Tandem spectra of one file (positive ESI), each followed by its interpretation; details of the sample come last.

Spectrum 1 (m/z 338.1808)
{74.0598, 6%} C3H8NO+; {98.0596, 6%} C5H8NO+; {116.0701, 7%} C5H10NO2+; {118.0857, 33%} C5H12NO2+; {130.0858, 34%} C6H12NO2+; {142.0859, 5%} C7H12NO2+ (C7H16O6 lost); {144.1014, 13%} C7H14NO2+ (C7H14O6 lost); {146.0807, 7%} C6H12NO3+ (C8H16O5 lost); {160.0963, 76%} C7H14NO3+ (C7H14O5 lost); {174.1128, 7%}; {178.1069, 9%} C7H16NO4+ (C7H12O4 lost); {186.1107, 5%} C9H16NO3+ (C5H12O5 lost); {204.1229, 6%} C9H18NO4+ (C5H10O4 lost); {270.1325, 5%} C13H20NO5+ (CH8O3 lost); {274.0706, 5%}; {276.0848, 6%}; {278.1044, 5%}; {288.1438, 25%} C13H22NO6+ (CH6O2 lost); {292.0817, 8%}; {292.1240, 7%}; {293.1143, 6%}; {294.1368, 5%}; {302.1042, 6%}; {306.1538, 100%} C13H24NO7+ (CH4O lost); {320.0733, 16%}; {320.1201, 18%}; {320.1712, 23%}; {321.1083, 13%}
Call: Composition C14H28NO8+; not identified further. Confidence 1.00. Retention time: 65 s.

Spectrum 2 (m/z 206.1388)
{59.0495, 1%} C3H7O+ (C6H13NO3 lost); {62.0602, 1%} C2H8NO+ (C7H12O3 lost); {69.0331, 1%} C4H5O+ (C5H15NO3 lost); {74.0598, 1%} C3H8NO+ (C6H12O3 lost); {75.0442, 1%} C3H7O2+ (C6H13NO2 lost); {87.0440, 1%} C4H7O2+ (C5H13NO2 lost); {118.0859, 10%} C5H12NO2+ (C4H8O2 lost); {146.0603, 1%}; {147.0649, 3%} C6H11O4+ (C3H9N lost); {174.1125, 2%} C8H16NO3+ (CH4O lost); {178.0852, 1%}; {188.0707, 1%}; {188.1051, 2%}; {206.1390, 100%} C9H20NO4+ precursor
Call: Composition C9H20NO4+; not identified further. Confidence 0.92. Retention time: 57 s.

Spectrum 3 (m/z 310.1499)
{74.0596, 11%} C3H8NO+; {103.0385, 24%} C4H7O3+; {116.0701, 2%}; {130.0858, 21%} C6H12NO2+ (C6H12O6 lost); {144.0651, 19%} C6H10NO3+ (C6H14O5 lost); {148.0964, 61%} C6H14NO3+ (C6H10O5 lost); {158.0807, 100%} C7H12NO3+ (C5H12O5 lost); {218.1017, 99%} C9H16NO5+ (C3H8O3 lost); {310.1475, 28%} C12H24NO8+ precursor
Call: Composition C12H24NO8+; not identified further. Confidence 0.97. Retention time: 54 s.

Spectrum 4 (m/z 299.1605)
{89.0592, 2%} C4H9O2+; {101.0596, 2%} C5H9O2+ (C9H14N2O3 lost); {119.0701, 1%} C5H11O3+ (C9H12N2O2 lost); {145.0855, 1%} C7H13O3+ (C7H10N2O2 lost); {185.0916, 3%} C8H13N2O3+ (C6H10O2 lost); {211.1080, 1%}; {224.1148, 1%}; {225.1226, 2%} C11H17N2O3+ (C3H6O2 lost); {239.1031, 2%}; {245.1385, 1%}; {248.1157, 1%}; {251.1400, 2%}; {253.0846, 1%}; {253.1185, 3%}; {254.1009, 1%} C12H16NO5+ (C2H7N lost); {255.0971, 12%} C11H15N2O5+ (C3H8 lost); {267.1337, 1%} C13H19N2O4+ (CH4O lost); {269.1479, 1%} C13H21N2O4+ (CH2O lost); {271.0992, 1%}; {276.1383, 4%}; {281.1144, 3%}; {281.1481, 4%} C14H21N2O4+ (H2O lost); {282.0970, 1%}; {282.1327, 1%} C14H20NO5+ (NH3 lost); {284.1361, 11%} C13H20N2O5+•; {285.1407, 1%}; {290.1535, 1%}; {299.1597, 100%} C14H23N2O5+ precursor
Call: Ion C14H23N2O5+, likely [M+H]+ of C14H22N2O5; structure open. Confidence 0.93. Retention time: 106 s.

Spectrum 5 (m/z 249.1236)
{122.0720, 1%}; {158.0959, 1%} C11H12N+ (C2H5NO3 lost); {165.0904, 1%} C10H13O2+ (C3H4N2O lost); {175.0746, 1%} C11H11O2+ (C2H6N2O lost); {175.1116, 1%} C12H15O+ (CH2N2O2 lost); {187.1225, 15%} C12H15N2+ (CH2O3 lost); {189.0902, 1%} C12H13O2+ (CH4N2O lost); {189.1268, 1%}; {193.1221, 1%} C12H17O2+ (CN2O lost); {202.0854, 3%} C12H12NO2+ (CH5NO lost); {203.0319, 1%}; {203.1059, 1%}; {203.1193, 1%}; {203.1423, 1%}; {205.0148, 1%}; {205.0981, 1%}; {205.1330, 1%} C12H17N2O+ (CO2 lost); {217.0635, 1%}; {221.0562, 1%}; {221.0947, 1%}; {230.9451, 1%}; {231.0393, 1%}; {231.0761, 2%}; {231.1137, 7%}; {231.1364, 1%}; {232.0962, 1%} C13H14NO3+ (NH3 lost); {249.1231, 100%} C13H17N2O3+ precursor
Call: Composition C13H17N2O3+; not identified further. Confidence 1.00. Retention time: 86 s.

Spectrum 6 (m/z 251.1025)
{88.0388, 16%} C3H6NO2+ (C9H9NO2 lost); {146.0595, 100%} C9H8NO+ (C3H7NO3 lost); {215.0809, 5%} C12H11N2O2+ (2 H2O lost); {215.1171, 2%}; {233.0930, 3%}; {233.1275, 4%}; {251.1032, 21%} C12H15N2O4+ precursor
Call: Ion C12H15N2O4+, likely [M+H]+ of C12H14N2O4; structure open. Confidence 0.80. Retention time: 118 s.
Ranked candidates for C12H14N2O4 [M+H]+: COC(=O)C(N)CC1(O)C(=O)Nc2ccccc21 (in silico): 0.10; none of these: 0.90

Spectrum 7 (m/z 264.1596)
{134.0801, 1%}; {144.0650, 13%} C6H10NO3+ (C9H12 lost); {190.0705, 3%}; {220.0965, 1%}; {232.1166, 1%}; {236.0923, 1%}; {246.0755, 1%}; {246.1107, 1%}; {246.1487, 1%} C15H20NO2+ (H2O lost); {264.1586, 100%} C15H22NO3+ precursor
Call: Composition C15H22NO3+; not identified further. Confidence 0.94. Retention time: 65 s.

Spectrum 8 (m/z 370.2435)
{114.0909, 2%} C6H12NO+; {132.1015, 3%} C6H14NO2+; {176.1277, 19%} C8H18NO3+ (C8H18O5 lost); {220.1538, 6%} C10H22NO4+ (C6H14O4 lost); {264.1799, 10%} C12H26NO5+ (C4H10O3 lost); {306.0966, 1%}; {308.2067, 1%}; {324.1067, 1%}; {334.0915, 1%}; {352.0977, 1%}; {352.1375, 1%}; {370.2426, 100%} C16H36NO8+ precursor
Call: Ion C16H36NO8+, likely [M+H]+ of C16H35NO8; structure open. Confidence 0.93. Retention time: 125 s.
Ranked candidates for C16H35NO8 [M+H]+: OCCOCCOCCNCCOCCOCCOCCOCCO: 0.30; OCCOCCOCCN(CCOCCO)CCOCCOCCO: 0.19; OCCOCCNCCOCCOCCOCCOCCOCCO: 0.07; none of these: 0.44

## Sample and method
Source given for the study: environmental samples
MS platform: LTQ Orbitrap Elite
Material: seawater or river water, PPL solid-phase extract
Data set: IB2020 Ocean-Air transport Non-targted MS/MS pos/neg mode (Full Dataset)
